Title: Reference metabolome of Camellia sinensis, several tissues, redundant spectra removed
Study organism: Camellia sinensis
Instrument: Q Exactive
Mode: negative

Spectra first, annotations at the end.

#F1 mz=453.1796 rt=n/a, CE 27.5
++++ (70-100%): 96.9601 [HO4S-], 453.1795 [precursor]
+ (0-10%): 79.9574
#F2 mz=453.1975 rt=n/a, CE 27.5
++++ (70-100%): 59.0138 [C2H3O2-]
+++ (30-70%): 89.0244 [C3H5O3-], 131.0350 [C5H7O4-], 71.0138 [C3H3O2-]
++ (10-30%): 149.0454 [C5H9O5-], 101.0244 [C4H5O3-], 179.0559 [C6H11O6-], 393.1762 [C17H29O10- (C2H4O2 lost)], 96.9600, 119.0349 [C4H7O4-], 191.0560 [C7H11O6-], 113.0244 [C5H5O3-], 261.1338, 61.9883
+ (0-10%): 85.0294 [C4H5O2-], 161.0455 [C6H9O5-], 73.0294, 143.0348, 273.1162
#F3 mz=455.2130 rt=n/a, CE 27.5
++++ (70-100%): 395.1917 [C17H31O10- (C2H4O2 lost)], 59.0138 [C2H3O2-]
+++ (30-70%): 249.1340 [C11H21O6-], 96.9601, 101.0243 [C4H5O3-], 71.0138 [C3H3O2-], 263.1498 [C12H23O6- (C7H12O6 lost)]
++ (10-30%): 98.9559, 113.0244 [C5H5O3-], 85.0294 [C4H5O2-], 61.9882, 73.0295 [C3H5O2-], 161.0453 [C6H9O5-], 83.0140 [C4H3O2-], 131.0350 [C5H7O4-], 271.0459
+ (0-10%): 99.0087 [C4H3O3-], 211.0246 [C9H7O6-], 89.0245 [C3H5O3-], 396.1950, 125.0244 [C6H5O3-], 123.0451 [C7H7O2-]
#F4 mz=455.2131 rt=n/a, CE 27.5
++++ (70-100%): 395.1917 [C17H31O10- (C2H4O2 lost)]
+++ (30-70%): 249.1341 [C11H21O6-], 59.0138 [C2H3O2-], 101.0244 [C4H5O3-]
++ (10-30%): 71.0138 [C3H3O2-], 85.0294 [C4H5O2-], 73.0294 [C3H5O2-], 113.0245 [C5H5O3-], 161.0455 [C6H9O5-]
+ (0-10%): 83.0138 [C4H3O2-], 396.1946, 89.0245 [C3H5O3-], 99.0086 [C4H3O3-], 61.9883, 159.0294
#F5 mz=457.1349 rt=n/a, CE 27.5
++++ (70-100%): 111.0451 [C6H7O2-], 191.0713 [C11H11O3-], 205.0504 [C11H9O4-], 123.0088, 133.0658 [C9H9O-]
+++ (30-70%): 137.0244 [C7H5O3-], 93.0345 [C6H5O-], 71.0138 [C3H3O2-], 124.0166 [C6H4O3-•], 138.0322 [C7H6O3-•], 139.0400 [C7H7O3-], 96.9601, 155.0350 [C7H7O4-], 301.0927 [C13H17O8- (C7H8O4 lost)], 161.0454 [C6H9O5-], 119.0501 [C8H7O-], 233.0819 [C13H13O4-], 59.0137 [C2H3O2-], 161.0605 [C10H9O2-]
++ (10-30%): 235.0615 [C12H11O5-], 113.0244 [C5H5O3-], 101.0243 [C4H5O3-]
#F6 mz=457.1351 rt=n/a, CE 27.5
++++ (70-100%): 111.0451 [C6H7O2-], 155.0349 [C7H7O4-]
+++ (30-70%): 93.0346 [C6H5O-], 191.0713 [C11H11O3-], 71.0138 [C3H3O2-], 123.0088, 124.0166 [C6H4O3-•], 161.0454 [C6H9O5-], 133.0659 [C9H9O-], 139.0400 [C7H7O3-], 137.0243 [C7H5O3-], 138.0323 [C7H6O3-•], 301.0924 [C13H17O8- (C7H8O4 lost)], 83.0501 [C5H7O-], 173.0454 [C7H9O5-], 205.0502 [C11H9O4-]
++ (10-30%): 101.0244 [C4H5O3-], 96.9602, 113.0244 [C5H5O3-], 111.0087 [C5H3O3-], 85.0295 [C4H5O2-], 83.0138 [C4H3O2-]
#F7 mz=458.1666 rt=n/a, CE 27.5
++++ (70-100%): 59.0138 [C2H3O2-], 458.1671 [precursor], 163.0612 [C6H11O5-], 101.0244 [C4H5O3-]
+++ (30-70%): 71.0138 [C3H3O2-], 73.0294 [C3H5O2-], 89.0244 [C3H5O3-], 205.0716 [C8H13O6-]
++ (10-30%): 103.0400 [C4H7O3-], 143.0349 [C6H7O4-], 85.0295 [C4H5O2-], 131.0350 [C5H7O4-], 87.0087 [C3H3O3-], 150.0559 [C8H8NO2-], 122.0611 [C7H8NO-], 119.0350 [C4H7O4-], 265.0926 [C10H17O8- (C10H11NO3 lost)], 153.0557 [C8H9O3-], 115.0401 [C5H7O3-], 120.0457 [C7H6NO-], 145.0505 [C6H9O4-]
+ (0-10%): 61.9883
#F8 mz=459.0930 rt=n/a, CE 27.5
++++ (70-100%): 177.0192 [C9H5O4-]
++ (10-30%): 459.0928 [precursor]
+ (0-10%): 133.0295 [C8H5O2-], 176.0114, 178.0227, 137.0242, 148.0166, 105.0346
#F9 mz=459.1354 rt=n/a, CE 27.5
++++ (70-100%): 117.0194 [C4H5O4-]
+++ (30-70%): 73.0294 [C3H5O2-]
+ (0-10%): 99.0088 [C4H3O3-], 116.9288
#F10 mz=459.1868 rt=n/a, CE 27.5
++++ (70-100%): 59.0138 [C2H3O2-]
+++ (30-70%): 237.1131 [C13H17O4-]
++ (10-30%): 55.0188 [C3H3O-], 223.1338 [C13H19O3-], 87.0451 [C4H7O2-]
+ (0-10%): 71.0138 [C3H3O2-], 101.0246 [C4H5O3-], 89.0244 [C3H5O3-], 113.0245 [C5H5O3-], 161.0970
#F11 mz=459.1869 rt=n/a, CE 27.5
++++ (70-100%): 459.1872 [precursor]
++ (10-30%): 169.0141 [C7H5O5-], 125.0244 [C6H5O3-], 123.0088, 151.0036
+ (0-10%): 59.0137 [C2H3O2-], 139.0037, 71.0138 [C3H3O2-], 153.0556 [C8H9O3-], 101.0244 [C4H5O3-], 163.1129 [C11H15O-], 140.0115 [C6H4O4-•], 219.1391 [C14H19O2-], 225.0588, 107.0138, 168.0062 [C7H4O5-•], 85.0294 [C4H5O2-], 96.9601, 235.0822 [C9H15O7-], 371.1165, 73.0294 [C3H5O2-], 111.0092 [C5H3O3-]
#F12 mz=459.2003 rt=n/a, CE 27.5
++++ (70-100%): 59.0138 [C2H3O2-]
+++ (30-70%): 459.2000 [precursor], 423.2232 [C19H35O10- (HCl lost)], 122.0375 [C7H6O2-•]
++ (10-30%): 71.0138 [C3H3O2-], 101.0243 [C4H5O3-], 113.0247 [C5H5O3-], 165.0919 [C10H13O2-], 85.0293 [C4H5O2-], 61.9883, 73.0295 [C3H5O2-], 89.0243 [C3H5O3-], 96.9601
+ (0-10%): 161.0454 [C6H9O5-], 417.2509, 155.1075 [C9H15O2-], 83.0136 [C4H3O2-], 399.2396, 99.0087 [C4H3O3-], 165.0560 [C9H9O3-], 291.1806, 145.0299 [C9H5O2-]
#F13 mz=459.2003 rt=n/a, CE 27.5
++++ (70-100%): 59.0138 [C2H3O2-]
+++ (30-70%): 459.2000 [precursor], 423.2232 [C19H35O10- (HCl lost)], 122.0375 [C7H6O2-•]
++ (10-30%): 71.0138 [C3H3O2-], 101.0243 [C4H5O3-], 113.0247 [C5H5O3-], 165.0919 [C10H13O2-], 85.0293 [C4H5O2-], 61.9883, 73.0295 [C3H5O2-], 89.0243 [C3H5O3-], 96.9601
+ (0-10%): 161.0454 [C6H9O5-], 417.2509, 155.1075 [C9H15O2-], 83.0136 [C4H3O2-], 399.2396, 99.0087 [C4H3O3-], 165.0560 [C9H9O3-], 291.1806, 145.0299 [C9H5O2-]
#F14 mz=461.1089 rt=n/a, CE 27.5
++++ (70-100%): 461.1082 [precursor]
+++ (30-70%): 169.0141 [C7H5O5-]
++ (10-30%): 125.0244 [C6H5O3-], 123.0088, 161.0607 [C10H9O2-], 151.0036, 147.0451 [C9H7O2-]
+ (0-10%): 59.0138 [C2H3O2-], 107.0139, 211.0245 [C9H7O6-], 71.0138 [C3H3O2-], 139.0035, 313.0557, 61.9882, 227.0351, 101.0244 [C4H5O3-], 113.0243 [C5H5O3-], 153.0194 [C7H5O4-], 95.0140 [C5H3O2-], 357.0975, 120.9966, 88.9879
#F15 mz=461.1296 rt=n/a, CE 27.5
++++ (70-100%): 167.0348 [C8H7O4-]
+++ (30-70%): 461.1284 [precursor], 123.0452 [C7H7O2-]
++ (10-30%): 191.0349 [C10H7O4-]
+ (0-10%): 59.0137 [C2H3O2-], 125.0244 [C6H5O3-], 209.0451 [C10H9O5-], 71.0138 [C3H3O2-], 72.9931 [C2HO3-], 89.0244 [C3H5O3-], 81.0345 [C5H5O-], 168.0381
#F16 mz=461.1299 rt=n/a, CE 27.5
++++ (70-100%): 461.1289 [precursor]
+++ (30-70%): 59.0138 [C2H3O2-], 309.1189 [C12H21O9- (C7H4O4 lost)], 89.0244 [C3H5O3-], 71.0138 [C3H3O2-]
++ (10-30%): 101.0244 [C4H5O3-], 169.0141 [C7H5O5-], 271.0456 [C11H11O8- (C8H14O5 lost)], 211.0247 [C9H7O6-], 113.0245 [C5H5O3-], 119.0349 [C4H7O4-], 125.0244 [C6H5O3-]
+ (0-10%): 153.0192 [C7H5O4-], 129.0557 [C6H9O3-], 85.0295 [C4H5O2-], 423.0927, 401.1799, 179.0557 [C6H11O6-], 153.0917 [C9H13O2-], 161.0455 [C6H9O5-], 96.9601, 221.1181 [C13H17O3-]
#F17 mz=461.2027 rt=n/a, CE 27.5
++++ (70-100%): 59.0138 [C2H3O2-]
+++ (30-70%): 89.0244 [C3H5O3-]
++ (10-30%): 71.0138 [C3H3O2-], 119.0350 [C4H7O4-], 101.0244 [C4H5O3-], 179.0559 [C6H11O6-], 113.0244 [C5H5O3-]
+ (0-10%): 221.1180 [C13H17O3-], 161.0456 [C6H9O5-], 163.0763 [C10H11O2-], 143.0349 [C6H7O4-], 85.0293 [C4H5O2-], 61.9883, 179.1074, 131.0347
#F18 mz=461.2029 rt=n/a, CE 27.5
++++ (70-100%): 59.0138 [C2H3O2-]
+++ (30-70%): 89.0244 [C3H5O3-], 153.0557 [C8H9O3-], 71.0138 [C3H3O2-], 137.0244 [C7H5O3-], 123.0452 [C7H7O2-], 179.0560 [C6H11O6-], 101.0244 [C4H5O3-]
++ (10-30%): 119.0349 [C4H7O4-], 113.0245 [C5H5O3-], 169.0141 [C7H5O5-], 93.0346 [C6H5O-], 125.0245 [C6H5O3-], 85.0295 [C4H5O2-], 161.0454 [C6H9O5-]
+ (0-10%): 281.0658, 96.9602, 123.0088, 211.0249 [C9H7O6-], 167.0351 [C8H7O4-], 271.0461 [C11H11O8- (C10H22O3 lost)], 139.0037
#F19 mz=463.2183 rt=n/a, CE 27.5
++++ (70-100%): 59.0138 [C2H3O2-]
+++ (30-70%): 89.0244 [C3H5O3-], 179.0560 [C6H11O6-], 71.0138 [C3H3O2-]
++ (10-30%): 119.0350 [C4H7O4-], 101.0244 [C4H5O3-], 61.9883, 113.0245 [C5H5O3-], 301.0345
+ (0-10%): 161.0455 [C6H9O5-], 403.1967 [C19H31O9- (C2H4O2 lost)], 137.0972 [C9H13O-], 75.0087 [C2H3O3-], 85.0296 [C4H5O2-], 300.0255, 96.9601, 143.0348 [C6H7O4-], 283.1083, 72.9930, 73.0294, 95.0139, 131.0349
#F20 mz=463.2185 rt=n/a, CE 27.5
++++ (70-100%): 403.1969 [C19H31O9- (C2H4O2 lost)], 59.0138 [C2H3O2-]
+++ (30-70%): 283.1088, 299.9909, 300.9985, 71.0138 [C3H3O2-], 89.0244 [C3H5O3-], 61.9883
++ (10-30%): 161.0470, 101.0244 [C4H5O3-], 113.0245 [C5H5O3-], 179.0560 [C6H11O6-], 119.0350 [C4H7O4-], 85.0294 [C4H5O2-], 241.1443 [C13H21O4-]
+ (0-10%): 404.2010, 249.0990 [C10H17O7-], 73.0295 [C3H5O2-], 153.0917 [C9H13O2-], 193.0373, 96.9600, 87.0450 [C4H7O2-]
#F21 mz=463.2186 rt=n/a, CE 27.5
++++ (70-100%): 403.1968 [C19H31O9- (C2H4O2 lost)]
+++ (30-70%): 59.0138 [C2H3O2-]
++ (10-30%): 71.0138 [C3H3O2-], 101.0243 [C4H5O3-], 89.0244 [C3H5O3-], 153.0921, 161.0456 [C6H9O5-]
+ (0-10%): 113.0244 [C5H5O3-], 85.0294 [C4H5O2-], 241.1444 [C13H21O4-], 87.0451, 249.0975, 404.1997, 61.9882, 73.0294 [C3H5O2-], 119.0351
#F22 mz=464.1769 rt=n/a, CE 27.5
++++ (70-100%): 61.9883
+ (0-10%): 59.0138 [C2H3O2-], 89.0245
#F23 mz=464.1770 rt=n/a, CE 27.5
++++ (70-100%): 61.9883
+ (0-10%): 59.0138 [C2H3O2-], 333.1914 [C16H29O7- (C3HNO5 lost)], 71.0138 [C3H3O2-], 101.0244 [C4H5O3-], 96.9601, 161.0455, 113.0245
#F24 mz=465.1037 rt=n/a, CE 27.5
++++ (70-100%): 125.0244 [C6H5O3-], 303.0507 [C15H11O7- (C6H10O5 lost)]
+++ (30-70%): 285.0402 [C15H9O6- (C6H12O6 lost)], 403.1239, 151.0035
++ (10-30%): 59.0137, 153.0192 [C7H5O4-], 61.9883, 275.0559 [C14H11O6- (C7H10O6 lost)], 178.9985, 177.0192 [C9H5O4-], 405.2132, 181.0142 [C8H5O5-], 149.0243 [C8H5O3-], 96.9601
+ (0-10%): 175.0397 [C10H7O3-], 71.0138, 89.0244, 341.0508 [C14H13O10- (C7H8O2 lost)], 57.0344 [C3H5O-], 169.0141 [C7H5O5-], 101.0243
#F25 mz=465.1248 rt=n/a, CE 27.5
++++ (70-100%): 465.1244 [precursor]
+++ (30-70%): 169.0141 [C7H5O5-]
++ (10-30%): 125.0244 [C6H5O3-], 271.0457 [C11H11O8- (C7H14O6 lost)], 123.0087
+ (0-10%): 195.0661 [C10H11O4-], 211.0246 [C9H7O6-], 59.0138 [C2H3O2-], 151.0036, 89.0244 [C3H5O3-], 71.0138 [C3H3O2-], 96.9601, 179.0348 [C9H7O4-], 421.0414, 101.0242 [C4H5O3-], 180.0426 [C9H8O4-•], 107.0138, 139.0036, 357.1203 [C16H21O9- (C2H4O5 lost)], 168.0062, 313.0553, 230.9937

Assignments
F1 (453.1796): Likely formula C19H34O10S ([M-H]-, ion C19H33O10S-).
F2 (453.1975): Composition C19H33O12-; not identified further. Class: Fatty Acyls.
F3 (455.2130): Composition C19H35O12-; not identified further. Class: Fatty Acyls.
F4 (455.2131): Composition C19H35O12-; not identified further. Class: Fatty Acyls.
F5 (457.1349): Likely formula C20H26O12 ([M-H]-, ion C20H25O12-).
F6 (457.1351): Likely formula C20H26O12 ([M-H]-, ion C20H25O12-).
F7 (458.1666): Likely formula C20H29NO11 ([M-H]-, ion C20H28NO11-).
F8 (459.0930): Likely formula C22H20O11 ([M-H]-, ion C22H19O11-). Class: Coumarins and derivatives.
F9 (459.1354): Ion formula probably C16H27O15-.
F10 (459.1868): Composition C21H31O11-; not identified further.
F11 (459.1869): Likely formula C21H32O11 ([M-H]-, ion C21H31O11-).
F12 (459.2003): Composition C19H36ClO10-; not identified further. Class: Fatty Acyls.
F13 (459.2003): Composition C19H36ClO10-; not identified further. Class: Fatty Acyls.
F14 (461.1089): Putatively [(2S,3R,4S,5S,6R)-3,4,5-trihydroxy-6-[[(E)-3-phenylprop-2-enoyl]oxymethyl]oxan-2-yl] 3,4,5-trihydroxybenzoate (C22H22O11, [M-H]-): O=C(C=Cc1ccccc1)OCC1OC(OC(=O)c2cc(O)c(O)c(O)c2)C(O)C(O)C1O No standard was run, so an isomer is possible. (Phenylpropanoids and polyketides > Tannins)
F15 (461.1296): Likely formula C19H26O13 ([M-H]-, ion C19H25O13-). Class: Organooxygen compounds.
F16 (461.1299): Composition C19H25O13-; not identified further.
F17 (461.2027): Composition C21H33O11-; not identified further.
F18 (461.2029): Composition C21H33O11-; not identified further.
F19 (463.2183): Composition C21H35O11-; not identified further. Class: Prenol lipids.
F20 (463.2185): Composition C21H35O11-; not identified further.
F21 (463.2186): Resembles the [M+CH3COO]- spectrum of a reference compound (CC(O)C=CC1C(C)C(OC2OC(CO)C(O)C(O)C2O)C(O)CC1(C)C, m/z 449.2392); the precursor differs by +O -H2. (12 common, 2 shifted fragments) Formula C19H32O9, [M+CH3COO]-. The formula is firmer than the structure.
F22 (464.1769): Formula only (level 4): ion C19H30NO12-; adduct uncertain.
F23 (464.1770): Level 4: C19H30NO12-.
F24 (465.1037): C21H22O12, [M-H]-: Taxifolin 7-glucoside or an isomer (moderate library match). O=C1c2c(O)cc(OC3OC(CO)C(O)C(O)C3O)cc2OC(c2ccc(O)c(O)c2)C1O. Class: Flavonoids.
F25 (465.1248): Composition C18H25O14-; not identified further.
